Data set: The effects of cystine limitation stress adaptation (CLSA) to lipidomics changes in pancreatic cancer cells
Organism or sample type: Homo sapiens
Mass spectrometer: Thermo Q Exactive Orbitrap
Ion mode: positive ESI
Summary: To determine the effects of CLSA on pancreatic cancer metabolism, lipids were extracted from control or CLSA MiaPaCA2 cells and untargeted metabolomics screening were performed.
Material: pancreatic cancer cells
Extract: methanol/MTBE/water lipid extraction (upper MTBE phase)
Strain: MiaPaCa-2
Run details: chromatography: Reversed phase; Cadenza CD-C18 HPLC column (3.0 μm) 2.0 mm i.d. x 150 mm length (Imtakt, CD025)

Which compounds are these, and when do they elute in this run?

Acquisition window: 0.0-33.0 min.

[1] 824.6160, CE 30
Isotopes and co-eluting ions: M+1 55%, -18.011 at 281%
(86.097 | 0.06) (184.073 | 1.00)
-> C47H87NO8P+; most likely C47H86NO8P as [M+H]+. No structure assigned. Likely class: Glycerophospholipids. (p = 1.00). Observed at 19.7 min.
Annotated peaks: 86.097: C5H12N+ | 184.073: C5H15NO4P+

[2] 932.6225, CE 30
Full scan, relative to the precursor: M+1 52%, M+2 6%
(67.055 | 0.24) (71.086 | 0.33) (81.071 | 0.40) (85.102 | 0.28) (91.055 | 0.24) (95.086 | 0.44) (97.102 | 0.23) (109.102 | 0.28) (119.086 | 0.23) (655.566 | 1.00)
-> phosphatidylinositol; PI 40:4; C49H87O13P; [M+NH4]+. Observed at 20.3 min.
Annotated peaks: 67.055: C5H7+ | 71.086: C5H11+ | 81.071: C6H9+ | 85.102: C6H13+ | 91.055: C7H7+ | 95.086: C7H11+ | 97.102: C7H13+ | 109.102: C8H13+ | 119.086: C9H11+ | 655.566: C43H75O4+

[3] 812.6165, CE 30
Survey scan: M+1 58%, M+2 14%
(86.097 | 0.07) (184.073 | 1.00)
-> [M+H]+ of PC 38:3, C46H86NO8P. (p = 0.97). Observed at 20.4 min.
Annotated peaks: 86.097: C5H12N+ | 184.073: C5H15NO4P+

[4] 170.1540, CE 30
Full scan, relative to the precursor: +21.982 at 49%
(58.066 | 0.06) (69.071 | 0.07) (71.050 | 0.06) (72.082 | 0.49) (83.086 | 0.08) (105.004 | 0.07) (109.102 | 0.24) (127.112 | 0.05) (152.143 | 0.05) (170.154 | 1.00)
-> Composition C10H20NO+; not identified further. (p = 0.99). Observed at 19.6 min.
Annotated peaks: 58.066: C3H8N+ | 69.071: C5H9+ | 71.050: C4H7O+ (C6H13N lost) | 72.082: C4H10N+ (C6H10O lost) | 83.086: C6H11+ (C4H9NO lost) | 109.102: C8H13+ (C2H7NO lost) | 127.112: C8H15O+ (C2H5N lost) | 152.143: C10H18N+ (H2O lost) | 170.154: C10H20NO+ (precursor)

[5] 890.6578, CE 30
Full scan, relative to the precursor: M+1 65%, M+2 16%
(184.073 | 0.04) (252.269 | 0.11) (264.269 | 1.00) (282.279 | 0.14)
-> C48H92NO13+; most likely C48H91NO13 as [M+H]+. No structure assigned. Likely class: Sphingolipids. (p = 0.98). Observed at 20.4 min.
Annotated peaks: 252.269: C17H34N+ | 264.269: C18H34N+ | 282.279: C18H36NO+

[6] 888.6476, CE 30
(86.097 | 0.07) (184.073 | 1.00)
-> [M+H]+ of PC 44:7, C52H90NO8P. (p = 1.00). Observed at 19.8 min.
Annotated peaks: 86.097: C5H12N+ | 184.073: C5H15NO4P+

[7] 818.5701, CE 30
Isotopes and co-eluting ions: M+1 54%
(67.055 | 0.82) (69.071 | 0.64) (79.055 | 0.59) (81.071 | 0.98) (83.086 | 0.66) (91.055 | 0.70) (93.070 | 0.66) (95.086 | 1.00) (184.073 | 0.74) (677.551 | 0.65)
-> Composition C47H81NO8P+; not identified further. Likely class: Glycerophospholipids. (p = 1.00). Observed at 19.8 min.
Annotated peaks: 67.055: C5H7+ | 69.071: C5H9+ | 79.055: C6H7+ | 81.071: C6H9+ | 83.086: C6H11+ | 91.055: C7H7+ | 93.070: C7H9+ | 95.086: C7H11+ | 184.073: C5H15NO4P+ | 677.551: C45H73O4+

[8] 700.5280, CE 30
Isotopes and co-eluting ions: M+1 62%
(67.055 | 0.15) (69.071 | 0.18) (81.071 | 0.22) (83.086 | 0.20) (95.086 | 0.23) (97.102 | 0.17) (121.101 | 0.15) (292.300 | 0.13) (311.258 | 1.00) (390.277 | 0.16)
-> [M+H]+ of PE O-34:3, C39H74NO7P. (p = 0.94). Observed at 19.6 min.
Annotated peaks: 67.055: C5H7+ | 69.071: C5H9+ | 81.071: C6H9+ | 83.086: C6H11+ | 95.086: C7H11+ | 97.102: C7H13+ | 121.101: C9H13+ | 292.300: C20H38N+ | 311.258: C19H35O3+ | 390.277: C20H41NO4P+

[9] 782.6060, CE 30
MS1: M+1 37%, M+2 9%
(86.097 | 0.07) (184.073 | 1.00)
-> Tentative composition C45H85NO7P+. (p = 0.85). Observed at 19.8 min.
Annotated peaks: 86.097: C5H12N+ | 184.073: C5H15NO4P+

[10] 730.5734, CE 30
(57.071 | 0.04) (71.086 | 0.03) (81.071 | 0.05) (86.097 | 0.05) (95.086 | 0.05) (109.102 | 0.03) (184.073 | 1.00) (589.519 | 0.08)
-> Composition C41H81NO7P+; not identified further. Likely class: Glycerophospholipids. (p = 0.99). Observed at 20.1 min.
Annotated peaks: 57.071: C4H9+ | 81.071: C6H9+ | 86.097: C5H12N+ | 95.086: C7H11+ | 184.073: C5H15NO4P+ | 589.519: C38H69O4+

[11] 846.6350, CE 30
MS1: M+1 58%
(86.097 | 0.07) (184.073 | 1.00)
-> Level 3: PC O-42:7 | C50H88NO7P | [M+H]+. Observed at 19.7 min.
Annotated peaks: 86.097: C5H12N+ | 184.073: C5H15NO4P+

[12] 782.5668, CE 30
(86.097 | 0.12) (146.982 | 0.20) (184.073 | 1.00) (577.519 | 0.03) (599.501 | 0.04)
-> [M+Na]+ of PC 34:1, C42H82NO8P; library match, given at the level the spectrum supports. Belongs to phosphatidylcholine. Observed at 20.2 min.
Annotated peaks: 86.097: C5H12N+ | 146.982: C2H5NaO4P+ | 599.501: C37H68NaO4+

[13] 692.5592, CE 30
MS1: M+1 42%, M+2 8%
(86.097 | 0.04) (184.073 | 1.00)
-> [M+H]+ of PC O-30:0, C38H78NO7P (rule-based lipid annotation). Observed at 19.7 min.
Annotated peaks: 86.097: C5H12N+ | 184.073: C5H15NO4P+

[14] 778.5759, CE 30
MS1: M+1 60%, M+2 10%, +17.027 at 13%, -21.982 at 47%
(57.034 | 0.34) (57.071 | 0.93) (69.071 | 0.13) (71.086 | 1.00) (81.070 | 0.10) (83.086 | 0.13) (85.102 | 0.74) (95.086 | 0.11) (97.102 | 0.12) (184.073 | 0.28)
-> Composition C45H81NO7P+; not identified further. Likely class: Glycerophospholipids. (p = 0.91). Observed at 20.4 min.
Annotated peaks: 57.034: C3H5O+ | 57.071: C4H9+ | 69.071: C5H9+ | 71.086: C5H11+ | 81.070: C6H9+ | 83.086: C6H11+ | 85.102: C6H13+ | 95.086: C7H11+ | 97.102: C7H13+ | 184.073: C5H15NO4P+

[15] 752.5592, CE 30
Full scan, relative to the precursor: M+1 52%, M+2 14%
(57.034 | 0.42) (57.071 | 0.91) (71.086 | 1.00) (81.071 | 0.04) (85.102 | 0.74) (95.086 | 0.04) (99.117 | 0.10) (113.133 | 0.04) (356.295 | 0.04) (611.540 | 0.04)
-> Composition C43H79NO7P+; not identified further. Likely class: Glycerophospholipids. (p = 0.92). Observed at 20.0 min.
Annotated peaks: 57.034: C3H5O+ | 57.071: C4H9+ | 71.086: C5H11+ | 81.071: C6H9+ | 85.102: C6H13+ | 99.117: C7H15+ | 113.133: C8H17+ | 356.295: C24H38NO+

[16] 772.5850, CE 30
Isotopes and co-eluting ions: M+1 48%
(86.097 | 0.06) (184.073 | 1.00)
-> Composition C43H83NO8P+; not identified further. Likely class: Glycerophospholipids. (p = 1.00). Observed at 19.6 min.
Annotated peaks: 86.097: C5H12N+ | 184.073: C5H15NO4P+

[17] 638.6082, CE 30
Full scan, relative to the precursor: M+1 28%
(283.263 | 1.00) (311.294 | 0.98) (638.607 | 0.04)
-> Composition C40H80NO4+; not identified further. (p = 0.95). Observed at 19.8 min.
Annotated peaks: 283.263: C18H35O2+ | 311.294: C20H39O2+ | 638.607: C40H80NO4+ (precursor)

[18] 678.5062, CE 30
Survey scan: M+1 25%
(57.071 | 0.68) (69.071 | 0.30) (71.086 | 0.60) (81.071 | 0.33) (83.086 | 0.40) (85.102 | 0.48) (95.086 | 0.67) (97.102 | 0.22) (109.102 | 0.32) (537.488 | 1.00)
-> Composition C36H73NO8P+; not identified further. Likely class: Glycerophospholipids. (p = 1.00). Observed at 19.8 min.
Annotated peaks: 57.071: C4H9+ | 69.071: C5H9+ | 71.086: C5H11+ | 81.071: C6H9+ | 83.086: C6H11+ | 85.102: C6H13+ | 95.086: C7H11+ | 97.102: C7H13+ | 109.102: C8H13+ | 537.488: C34H65O4+

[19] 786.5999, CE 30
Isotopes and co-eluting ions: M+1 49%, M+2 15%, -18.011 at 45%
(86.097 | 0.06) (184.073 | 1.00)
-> Composition C44H85NO8P+; not identified further. Likely class: Glycerophospholipids. (p = 1.00). Observed at 19.8 min.
Annotated peaks: 86.097: C5H12N+ | 184.073: C5H15NO4P+

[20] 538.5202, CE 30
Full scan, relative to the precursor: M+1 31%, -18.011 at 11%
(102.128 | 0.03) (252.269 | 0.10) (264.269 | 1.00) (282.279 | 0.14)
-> Lipid: Cer 18:1;O2/16:0 (C34H67NO3, [M+H]+). Observed at 19.8 min.
Annotated peaks: 252.269: C17H34N+ | 264.269: C18H34N+ | 282.279: C18H36NO+

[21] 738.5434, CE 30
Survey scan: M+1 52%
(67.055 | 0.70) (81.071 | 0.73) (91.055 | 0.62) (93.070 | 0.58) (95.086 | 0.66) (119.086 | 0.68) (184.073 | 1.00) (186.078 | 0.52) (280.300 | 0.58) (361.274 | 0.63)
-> Level 3: PC O-34:5 | C42H76NO7P | [M+H]+. Observed at 20.4 min.
Annotated peaks: 67.055: C5H7+ | 81.071: C6H9+ | 91.055: C7H7+ | 93.070: C7H9+ | 95.086: C7H11+ | 119.086: C9H11+ | 184.073: C5H15NO4P+ | 280.300: C19H38N+ | 361.274: C23H37O3+

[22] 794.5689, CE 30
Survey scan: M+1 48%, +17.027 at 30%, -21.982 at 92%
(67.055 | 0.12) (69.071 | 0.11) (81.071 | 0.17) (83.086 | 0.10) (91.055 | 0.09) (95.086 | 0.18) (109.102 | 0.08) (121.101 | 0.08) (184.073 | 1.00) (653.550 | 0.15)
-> Composition C45H81NO8P+; not identified further. Likely class: Glycerophospholipids. (p = 0.95). Observed at 19.8 min.
Annotated peaks: 67.055: C5H7+ | 69.071: C5H9+ | 81.071: C6H9+ | 83.086: C6H11+ | 91.055: C7H7+ | 95.086: C7H11+ | 109.102: C8H13+ | 121.101: C9H13+ | 184.073: C5H15NO4P+ | 653.550: C43H73O4+

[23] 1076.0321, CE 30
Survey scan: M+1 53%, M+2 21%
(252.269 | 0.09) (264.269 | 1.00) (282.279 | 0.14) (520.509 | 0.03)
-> Composition C68H135N2O6+; not identified further. Likely class: Sphingolipids. (p = 1.00). Observed at 19.9 min.
Annotated peaks: 252.269: C17H34N+ | 264.269: C18H34N+ | 282.279: C18H36NO+

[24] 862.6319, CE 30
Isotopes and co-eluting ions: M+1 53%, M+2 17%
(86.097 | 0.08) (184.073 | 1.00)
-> Lipid: PC 42:6 (C50H88NO8P, [M+H]+). Observed at 19.9 min.
Annotated peaks: 86.097: C5H12N+ | 184.073: C5H15NO4P+

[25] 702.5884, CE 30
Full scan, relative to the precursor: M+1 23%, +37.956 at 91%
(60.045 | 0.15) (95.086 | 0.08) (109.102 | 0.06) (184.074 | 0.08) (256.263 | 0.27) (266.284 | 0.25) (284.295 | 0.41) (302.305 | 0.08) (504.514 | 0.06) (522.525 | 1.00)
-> Level 3: C40H79NO8 | [M+H]+ | HexCer 34:0;O2 or isomer. (hexosylceramide). Observed at 19.6 min.
Annotated peaks: 95.086: C7H11+ | 256.263: C16H34NO+ | 266.284: C18H36N+ | 284.295: C18H38NO+ | 302.305: C18H40NO2+ | 504.514: C34H66NO+ | 522.525: C34H68NO2+

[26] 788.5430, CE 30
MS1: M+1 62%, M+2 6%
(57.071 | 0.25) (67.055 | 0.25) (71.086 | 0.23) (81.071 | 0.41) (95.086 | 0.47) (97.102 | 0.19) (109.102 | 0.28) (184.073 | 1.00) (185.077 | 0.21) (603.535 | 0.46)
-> Level 3: PS 36:2 | C42H78NO10P | [M+H]+. Observed at 19.7 min.
Annotated peaks: 57.071: C4H9+ | 67.055: C5H7+ | 71.086: C5H11+ | 81.071: C6H9+ | 95.086: C7H11+ | 97.102: C7H13+ | 109.102: C8H13+ | 603.535: C39H71O4+

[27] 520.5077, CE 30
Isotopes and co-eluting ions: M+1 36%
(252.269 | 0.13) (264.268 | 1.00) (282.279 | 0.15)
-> [M+H-H2O]+ of Cer 18:1;O2/16:0, C34H67NO3 (rule-based lipid annotation). Observed at 19.9 min.
Annotated peaks: 252.269: C17H34N+ | 264.268: C18H34N+ | 282.279: C18H36NO+

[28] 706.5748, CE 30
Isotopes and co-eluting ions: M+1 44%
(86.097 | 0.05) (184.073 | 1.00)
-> ether phosphatidylcholine; PC O-31:0; C39H80NO7P; [M+H]+. Observed at 20.4 min.
Annotated peaks: 86.097: C5H12N+ | 184.073: C5H15NO4P+

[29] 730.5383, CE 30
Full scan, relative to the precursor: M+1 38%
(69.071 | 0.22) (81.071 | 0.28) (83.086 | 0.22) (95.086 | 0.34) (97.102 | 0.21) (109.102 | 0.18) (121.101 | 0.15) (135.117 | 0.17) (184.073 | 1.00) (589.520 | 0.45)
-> Composition C40H77NO8P+; not identified further. Likely class: Glycerophospholipids. (p = 0.99). Observed at 19.6 min.
Annotated peaks: 69.071: C5H9+ | 81.071: C6H9+ | 83.086: C6H11+ | 95.086: C7H11+ | 97.102: C7H13+ | 109.102: C8H13+ | 121.101: C9H13+ | 135.117: C10H15+ | 184.073: C5H15NO4P+ | 589.520: C38H69O4+
